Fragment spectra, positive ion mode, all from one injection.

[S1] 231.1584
79.0553; 6
81.0704; 26 <C6H9+>
83.0860; 34 <C6H11+>
85.0655; 7 <C5H9O+>
93.0703; 26 <C7H9+>
95.0858; 18 <C7H11+>
97.0651; 20 <C6H9O+>
97.1025; 8
107.0858; 20 <C8H11+>
109.1014; 16 <C8H13+>
111.0805; 19 <C7H11O+>
117.0712; 6
121.1013; 14 <C9H13+>
125.0973; 5
133.0662; 5
133.1026; 7
135.1168; 11 <C10H15+ (C2H8O4 lost)>
149.1323; 100 <C11H17+ (CH6O4 lost)>
150.1357; 16
159.1165; 15 <C12H15+ (H8O4 lost)>
167.1429; 47 <C11H19O+ (CH2O2 + H2O lost)>
168.1465; 7
173.0979; 6
175.0172; 5
177.1273; 12 <C12H17O+ (3 H2O lost)>
187.9686; 5
195.1379; 10 <C12H19O2+ (2 H2O lost)>
231.1584; 80 <C12H23O4+ (precursor)>
Annotation?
[M+H]+, C12H22O4, O=C(O)CCCCCCCCCCC(=O)O, Dodecanedioic acid [level 2] Chain, branch and double-bond positions are not determined. (Lipids and lipid-like molecules / Fatty Acyls). Eluted at 4.0 min.

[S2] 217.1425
76.0398; 2
79.0547; 8 <C6H7+>
81.0704; 5 <C6H9+>
83.0497; 2
83.0860; 21 <C6H11+>
93.0702; 9 <C7H9+>
97.1015; 81 <C7H13+>
98.1048; 7
107.0857; 37 <C8H11+>
108.0892; 3
109.1014; 4
111.0807; 4 <C7H11O+>
117.0700; 3
125.0961; 100 <C8H13O+ (C3H8O3 lost)>
126.0994; 10
135.0803; 27 <C9H11O+ (C2H10O3 lost)>
136.0838; 3
143.1064; 5 <C8H15O2+ (C3H6O2 lost)>
153.0908; 23 <C9H13O2+ (C2H8O2 lost)>
154.0943; 2
159.1164; 3
171.1015; 6 <C9H15O3+ (C2H6O lost)>
171.1377; 10 <C10H19O2+ (CH2O2 lost)>
189.1117; 7 <C9H17O4+ (C2H4 lost)>
217.1428; 41 <C11H21O4+ (precursor)>
Identity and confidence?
Composition C11H21O4+; not identified further. (p = 1.00). Eluted at 4.0 min.

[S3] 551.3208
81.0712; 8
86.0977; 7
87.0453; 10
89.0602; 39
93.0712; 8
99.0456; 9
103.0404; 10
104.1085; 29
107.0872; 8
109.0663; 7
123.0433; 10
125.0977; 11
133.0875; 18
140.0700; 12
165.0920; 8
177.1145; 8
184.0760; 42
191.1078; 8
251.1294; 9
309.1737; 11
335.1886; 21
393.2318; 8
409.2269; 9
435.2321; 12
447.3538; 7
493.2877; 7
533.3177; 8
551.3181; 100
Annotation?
Unassigned. Eluted at 4.0 min.

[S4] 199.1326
79.0547; 20 <C6H7+>
81.0704; 13 <C6H9+>
83.0496; 4
83.0860; 37 <C6H11+>
84.0893; 3
91.0545; 3
93.0702; 15 <C7H9+>
97.1015; 100 <C7H13+>
98.1048; 9
107.0857; 42 <C8H11+ (C3H8O3 lost)>
108.0890; 5
109.1013; 4
111.0805; 4 <C7H11O+ (C4H8O2 lost)>
117.0700; 3
125.0961; 69 <C8H13O+ (C3H6O2 lost)>
126.0994; 8
128.9506; 3
135.0803; 14 <C9H11O+ (C2H8O2 lost)>
153.0908; 5 <C9H13O2+ (C2H6O lost)>
158.1537; 9
What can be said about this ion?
Composition C11H19O3+; not identified further. (p = 1.00). Eluted at 4.0 min.
Possible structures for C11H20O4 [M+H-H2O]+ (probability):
azelaic acid monoethyl ester, CCOC(=O)CCCCCCCC(=O)O: 30%
none of these: 70%

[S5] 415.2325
79.0547; 7 <C6H7+>
81.0703; 7 <C6H9+>
83.0496; 3
83.0860; 22 <C6H11+>
93.0702; 4 <C7H9+>
97.1015; 84 <C7H13+>
98.1048; 7
107.0857; 21 <C8H11+>
108.0891; 2
109.1013; 2
111.0805; 3
125.0961; 100 <C8H13O+>
126.0994; 10
135.0803; 9 <C9H11O+>
143.1064; 6 <C8H15O2+>
153.0907; 8 <C9H13O2+>
167.0699; 3
171.1012; 14 <C9H15O3+>
189.1118; 77 <C9H17O4+>
190.1151; 9
227.1273; 48 <C12H19O4+>
228.1307; 7
245.1376; 3
397.2216; 10 <C21H33O7+ (H2O lost)>
398.2247; 3
415.2319; 54 <C21H35O8+ (precursor)>
Which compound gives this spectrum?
Composition C21H35O8+; not identified further. (p = 0.94). Eluted at 4.0 min.

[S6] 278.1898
81.0704; 3
84.0812; 7 <C5H10N+>
91.0546; 30 <C7H7+>
95.0861; 3
105.0702; 24 <C8H9+>
107.0856; 3
109.0648; 4
117.0700; 21 <C9H9+>
121.1013; 4 <C9H13+>
123.0804; 5
149.0232; 8
155.0851; 7 <C12H11+>
165.0697; 100 <C13H9+>
166.0730; 37
191.0850; 12 <C15H11+ (C5H13N lost)>
199.0305; 4
200.0334; 4
201.0275; 11
205.1010; 5 <C16H13+ (C4H11N lost)>
218.1085; 6
231.1740; 4
233.1322; 38 <C18H17+ (C2H7N lost)>
234.1353; 9
239.1250; 4
241.1007; 19
242.1073; 31
243.1120; 14
278.1898; 93 <C20H24N+ (precursor)>
Identity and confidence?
Composition C20H24N+; not identified further. (p = 1.00). Eluted at 4.0 min.

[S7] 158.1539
88.0760; 1 <C4H10NO+ (C5H10 lost)>
97.0079; 1
102.0916; 32 <C5H12NO+ (C4H8 lost)>
103.0949; 2
106.9922; 1
113.9639; 1
116.1071; 1
125.0025; 2
128.9507; 2
135.9451; 1
146.9611; 2
153.9556; 1
158.1537; 100 <C9H20NO+ (precursor)>
Identity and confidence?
Likely formula C9H19NO ([M+H]+, ion C9H20NO+). (p = 0.96). Eluted at 4.0 min.

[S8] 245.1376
79.0547; 9 <C6H7+>
81.0704; 11 <C6H9+>
83.0503; 4
83.0860; 23 <C6H11+>
91.0555; 4
93.0702; 7 <C7H9+>
95.0502; 4 <C6H7O+>
95.0866; 5
97.1015; 71 <C7H13+>
98.1047; 7
107.0858; 18 <C8H11+>
109.1017; 8 <C8H13+>
115.0755; 6 <C6H11O2+>
124.0870; 55
125.0961; 90 <C8H13O+>
126.0997; 8
135.0804; 10 <C9H11O+>
143.1080; 4
153.0907; 6 <C9H13O2+ (C3H8O3 lost)>
154.1245; 4
171.1016; 18 <C9H15O3+ (C3H6O2 lost)>
183.1750; 11
189.1119; 75 <C9H17O4+ (C3H4O lost)>
190.1154; 8
203.0823; 15
226.1802; 8
227.1264; 13
245.1373; 100 <C12H21O5+ (precursor)>
Best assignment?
Ion formula probably C12H21O5+. (p = 0.63). Eluted at 4.1 min.

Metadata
Listed for the study as a whole: Homo sapiens, environmental samples
Acquired on: Orbitrap (Q-Exactive)
Study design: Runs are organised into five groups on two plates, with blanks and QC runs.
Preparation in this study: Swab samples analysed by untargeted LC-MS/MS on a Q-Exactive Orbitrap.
Material: swab
